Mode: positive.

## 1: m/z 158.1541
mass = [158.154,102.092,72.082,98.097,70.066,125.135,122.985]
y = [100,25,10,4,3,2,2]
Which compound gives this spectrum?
C9H20NO+; most likely C9H19NO as [M+H]+. No structure assigned. Elutes at 0.9 min.
Ranked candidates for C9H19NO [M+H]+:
- N,N-dibutylformamide, CCCCN(C=O)CCCC, p=0.14
- 3-methyl-N-(2-methylpropyl)butanamide, CC(C)CNC(=O)CC(C)C, p=0.04
- not listed, p=0.82
Annotated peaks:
- 70.066 C4H8N+ loss of C5H12O
- 72.082 C4H10N+ loss of C5H10O
- 98.097 C6H12N+ loss of C3H8O
- 102.092 C5H12NO+ loss of C4H8
- 158.154 C9H20NO+ precursor

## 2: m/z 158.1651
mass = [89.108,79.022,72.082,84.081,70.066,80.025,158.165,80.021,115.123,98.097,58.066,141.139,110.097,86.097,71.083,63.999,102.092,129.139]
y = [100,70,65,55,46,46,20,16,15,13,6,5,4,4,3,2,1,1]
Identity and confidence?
C8H20N3+; most likely C8H19N3 as [M+H]+. No structure assigned. Class: Organonitrogen compounds. Elutes at 1.3 min.
Ranked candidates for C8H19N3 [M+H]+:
- NCC=CCNCCCCN (in silico), p=0.15
- CNCCCNCC=CCN (in silico), p=0.03
- not listed, p=0.82
Annotated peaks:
- 58.066 C3H8N+
- 70.066 C4H8N+ loss of C4H12N2
- 72.082 C4H10N+ loss of C4H10N2
- 84.081 C5H10N+ loss of C3H10N2
- 89.108 C4H13N2+ loss of C4H7N
- 98.097 C6H12N+ loss of C2H8N2
- 115.123 C6H15N2+ loss of C2H5N
- 141.139 C8H17N2+ loss of NH3
- 158.165 C8H20N3+ precursor

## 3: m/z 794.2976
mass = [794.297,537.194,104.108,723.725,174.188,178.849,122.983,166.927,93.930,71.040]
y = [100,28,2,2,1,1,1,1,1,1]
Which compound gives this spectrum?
Unknown. Elutes at 1.3 min.

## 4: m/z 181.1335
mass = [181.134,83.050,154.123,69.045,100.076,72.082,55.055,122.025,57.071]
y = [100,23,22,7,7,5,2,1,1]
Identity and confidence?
The ion is C10H17N2O+. Elutes at 1.4 min.
Annotated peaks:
- 55.055 C4H7+
- 57.071 C4H9+
- 69.045 C3H5N2+
- 72.082 C4H10N+
- 83.050 C5H7O+ loss of C5H10N2
- 100.076 C5H10NO+ loss of C5H7N
- 154.123 C9H16NO+ loss of HCN
- 181.134 C10H17N2O+ precursor

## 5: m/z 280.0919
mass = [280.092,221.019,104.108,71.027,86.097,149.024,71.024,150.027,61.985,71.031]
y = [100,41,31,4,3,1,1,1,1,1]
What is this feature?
[M+Na]+ of C8H20NO6P: Glycero-3-phosphocholine, C[N+](C)(C)CCOP(=O)([O-])OCC(O)CO. Class: Glycerophospholipids. Elutes at 1.4 min.
Ranked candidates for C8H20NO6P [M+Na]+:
- Glycero-3-phosphocholine, C[N+](C)(C)CCOP(=O)([O-])OCC(O)CO, p=0.98
- not listed, p=0.02
Annotated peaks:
- 86.097 C5H12N+
- 104.108 C5H14NO+ choline
- 221.019 C5H11NaO6P+ (*CCOP(=O)([O-])OCC(O)CO)
- 280.092 C8H20NNaO6P+ precursor

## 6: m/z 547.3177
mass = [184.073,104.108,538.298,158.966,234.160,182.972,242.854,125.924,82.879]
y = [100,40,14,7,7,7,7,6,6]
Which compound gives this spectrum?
Not annotated. Elutes at 1.7 min.

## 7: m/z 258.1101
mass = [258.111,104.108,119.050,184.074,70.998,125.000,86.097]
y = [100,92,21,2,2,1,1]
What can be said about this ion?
The ion is C8H21NO6P+. Class: Glycerophospholipids. Elutes at 2.0 min.
Annotated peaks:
- 104.108 C5H14NO+
- 119.050 C8H7O+
- 258.111 C8H21NO6P+ precursor

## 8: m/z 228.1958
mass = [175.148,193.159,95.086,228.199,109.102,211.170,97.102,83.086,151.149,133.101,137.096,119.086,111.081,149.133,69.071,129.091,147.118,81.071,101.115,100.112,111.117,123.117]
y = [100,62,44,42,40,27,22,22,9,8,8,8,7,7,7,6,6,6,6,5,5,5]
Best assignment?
The ion is C13H26NO2+. Elutes at 2.0 min.
Annotated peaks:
- 69.071 C5H9+
- 81.071 C6H9+
- 83.086 C6H11+
- 95.086 C7H11+
- 97.102 C7H13+
- 100.112 C6H14N+
- 109.102 C8H13+
- 111.081 C7H11O+
- 111.117 C8H15+
- 119.086 C9H11+
- 123.117 C9H15+
- 129.091 C7H13O2+ loss of C6H13N
- 133.101 C10H13+ loss of C3H13NO2
- 147.118 C11H15+ loss of C2H11NO2
- 149.133 C11H17+ loss of C2H9NO2
- 151.149 C11H19+ loss of C2H7NO2
- 175.148 C13H19+ loss of 2 H2O + NH3
- 193.159 C13H21O+ loss of H2O + NH3
- 211.170 C13H23O2+ loss of NH3
- 228.199 C13H26NO2+ precursor

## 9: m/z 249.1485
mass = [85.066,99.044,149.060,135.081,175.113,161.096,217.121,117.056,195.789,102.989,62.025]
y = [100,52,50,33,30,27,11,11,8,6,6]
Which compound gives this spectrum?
The ion is C15H21O3+. Elutes at 2.1 min.
Ranked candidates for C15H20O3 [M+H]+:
- 1-(4-ethoxyphenyl)-2-(1-methoxycyclobutyl)ethanone, CCOc1ccc(C(=O)CC2(OC)CCC2)cc1, p=0.08
- 1-(4-ethoxyphenyl)-2-(oxan-2-yl)ethanone, CCOc1ccc(C(=O)CC2CCCCO2)cc1, p=0.05
- not listed, p=0.87
Annotated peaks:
- 85.066 C5H9O+
- 99.044 C5H7O2+
- 117.056 C5H9O3+
- 135.081 C9H11O+
- 149.060 C9H9O2+
- 161.096 C11H13O+ loss of C4H8O2
- 175.113 C12H15O+ loss of C3H6O2

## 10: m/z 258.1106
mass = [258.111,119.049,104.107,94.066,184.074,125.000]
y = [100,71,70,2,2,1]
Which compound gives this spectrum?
The ion is C8H21NO6P+. Class: Glycerophospholipids. Elutes at 2.3 min.
Annotated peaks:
- 104.107 C5H14NO+
- 119.049 C8H7O+
- 258.111 C8H21NO6P+ precursor

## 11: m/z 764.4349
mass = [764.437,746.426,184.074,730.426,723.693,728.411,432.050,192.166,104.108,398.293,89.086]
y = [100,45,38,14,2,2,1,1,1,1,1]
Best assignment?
Unknown. Elutes at 7.7 min.

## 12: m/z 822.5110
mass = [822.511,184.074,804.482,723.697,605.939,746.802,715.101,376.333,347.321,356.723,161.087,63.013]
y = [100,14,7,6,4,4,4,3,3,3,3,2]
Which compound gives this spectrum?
[M+H]+ of PC 40:12, C48H72NO8P (rule-based lipid annotation). Elutes at 8.4 min.

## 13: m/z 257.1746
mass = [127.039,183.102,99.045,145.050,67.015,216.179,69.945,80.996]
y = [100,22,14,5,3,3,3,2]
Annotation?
C14H25O4+; most likely C14H24O4 as [M+H]+. No structure assigned. Elutes at 9.5 min.
Annotated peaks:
- 99.045 C5H7O2+
- 127.039 C6H7O3+
- 145.050 C6H9O4+
- 183.102 C10H15O3+ loss of C4H10O

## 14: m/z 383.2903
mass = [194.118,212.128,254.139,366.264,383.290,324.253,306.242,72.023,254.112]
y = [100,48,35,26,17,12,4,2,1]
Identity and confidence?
The ion is C21H39N2O4+. Elutes at 10.5 min.
Annotated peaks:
- 194.118 C11H16NO2+
- 212.128 C11H18NO3+
- 254.139 C13H20NO4+
- 324.253 C19H34NO3+ loss of C2H5NO
- 366.264 C21H36NO4+ loss of NH3
- 383.290 C21H39N2O4+ precursor

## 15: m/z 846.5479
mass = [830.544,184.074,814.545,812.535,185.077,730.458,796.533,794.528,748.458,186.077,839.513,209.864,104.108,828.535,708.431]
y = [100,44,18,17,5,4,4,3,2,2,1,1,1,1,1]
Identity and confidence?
Unknown. Elutes at 10.5 min.

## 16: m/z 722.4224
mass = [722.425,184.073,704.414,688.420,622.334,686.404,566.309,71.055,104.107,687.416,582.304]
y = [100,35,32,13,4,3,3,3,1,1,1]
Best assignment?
Formula only (level 4): C46H56FNO5, [M+H]+. Elutes at 10.6 min.
Annotated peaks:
- 566.309 C37H41FNO3+
- 622.334 C40H45FNO4+
- 686.404 C46H53FNO3+ loss of 2 H2O
- 704.414 C46H55FNO4+ loss of H2O
- 722.425 C46H57FNO5+ precursor

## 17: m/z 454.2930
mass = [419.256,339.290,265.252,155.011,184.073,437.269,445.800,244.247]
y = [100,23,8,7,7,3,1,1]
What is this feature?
[M+NH4]+ of LPA 18:1, C21H41O7P. Elutes at 11.4 min.
Annotated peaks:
- 155.011 C3H8O5P+
- 265.252 C18H33O+
- 419.256 C21H40O6P+ loss of H2O + NH3

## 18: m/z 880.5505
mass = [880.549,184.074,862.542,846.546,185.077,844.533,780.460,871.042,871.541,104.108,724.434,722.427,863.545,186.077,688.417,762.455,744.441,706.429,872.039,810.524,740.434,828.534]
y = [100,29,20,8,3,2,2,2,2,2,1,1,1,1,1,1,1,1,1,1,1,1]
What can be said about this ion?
Unassigned. Elutes at 11.6 min.

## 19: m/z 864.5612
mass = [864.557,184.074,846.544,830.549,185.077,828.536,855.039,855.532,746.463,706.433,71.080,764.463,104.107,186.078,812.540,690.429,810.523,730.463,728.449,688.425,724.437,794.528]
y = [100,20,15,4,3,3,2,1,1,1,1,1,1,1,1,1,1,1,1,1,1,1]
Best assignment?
The ion is best explained as C51H79NO8P+. Elutes at 11.7 min.
Annotated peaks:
- 104.107 C5H14NO+
- 764.463 C45H67NO7P+
- 828.536 C51H75NO6P+ loss of 2 H2O
- 846.544 C51H77NO7P+ loss of H2O
- 864.557 C51H79NO8P+ precursor

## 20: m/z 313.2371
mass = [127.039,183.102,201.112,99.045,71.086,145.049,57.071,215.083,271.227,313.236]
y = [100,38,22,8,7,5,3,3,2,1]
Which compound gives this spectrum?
C18H33O4+; most likely C18H32O4 as [M+H]+. No structure assigned. Class: Fatty Acyls. Elutes at 12.0 min.
Annotated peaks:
- 71.086 C5H11+
- 99.045 C5H7O2+
- 127.039 C6H7O3+
- 145.049 C6H9O4+
- 183.102 C10H15O3+
- 201.112 C10H17O4+
- 313.236 C18H33O4+ precursor

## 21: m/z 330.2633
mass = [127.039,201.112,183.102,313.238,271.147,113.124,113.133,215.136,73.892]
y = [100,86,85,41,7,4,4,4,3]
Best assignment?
C18H36NO4+; most likely C18H32O4 as [M+NH4]+. No structure assigned. Elutes at 12.1 min.
Annotated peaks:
- 113.133 C8H17+
- 127.039 C6H7O3+
- 201.112 C10H17O4+
- 313.238 C18H33O4+ loss of NH3

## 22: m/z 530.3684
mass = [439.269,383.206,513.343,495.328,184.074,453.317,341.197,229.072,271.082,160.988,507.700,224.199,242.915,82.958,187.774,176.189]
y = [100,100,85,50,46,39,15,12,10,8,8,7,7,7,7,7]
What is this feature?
Ion C27H49N5NaO4+; neutral C27H49N5O4, RDBE 6; structure open. Elutes at 12.3 min.
Annotated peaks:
- 224.199 C12H27NNaO+
- 229.072 C11H9N4O2+
- 341.197 C19H28NNaO3+•
- 513.343 C27H46N4NaO4+ loss of NH3

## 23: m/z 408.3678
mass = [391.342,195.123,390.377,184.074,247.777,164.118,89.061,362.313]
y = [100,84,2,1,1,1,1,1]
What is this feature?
C22H50NO5+; most likely C22H46O5 as [M+NH4]+. No structure assigned. Class: Organooxygen compounds. Elutes at 12.5 min.
Ranked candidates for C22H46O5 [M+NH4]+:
- 2-[2-[2-(2-tetradecoxyethoxy)ethoxy]ethoxy]ethanol, CCCCCCCCCCCCCCOCCOCCOCCOCCO, p=0.50
- not listed, p=0.50
Annotated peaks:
- 195.123 C8H19O5+
- 391.342 C22H47O5+ loss of NH3

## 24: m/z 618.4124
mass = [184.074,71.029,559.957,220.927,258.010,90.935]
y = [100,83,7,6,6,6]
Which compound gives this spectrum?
[M+H]+ of PC 24:2, C32H60NO8P (rule-based lipid annotation). Elutes at 12.7 min.

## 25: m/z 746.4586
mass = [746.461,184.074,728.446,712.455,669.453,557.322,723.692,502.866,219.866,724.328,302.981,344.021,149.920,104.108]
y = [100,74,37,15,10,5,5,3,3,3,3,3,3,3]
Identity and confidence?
Unknown. Elutes at 13.2 min.

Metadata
Mass spectrometer: Q Exactive
Preparation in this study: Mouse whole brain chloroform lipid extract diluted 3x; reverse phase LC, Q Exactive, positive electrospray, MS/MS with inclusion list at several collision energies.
Study design: LC-MS/MS data from mouse whole brain lipid extracts and lipid standard mixes were acquired to support FDR-controlled metabolite annotation for imaging mass spectrometry. The runs differ mainly in collision energy and sample type (brain extract vs standard mix).
Material: lipid standard mix
Run type: standard
Data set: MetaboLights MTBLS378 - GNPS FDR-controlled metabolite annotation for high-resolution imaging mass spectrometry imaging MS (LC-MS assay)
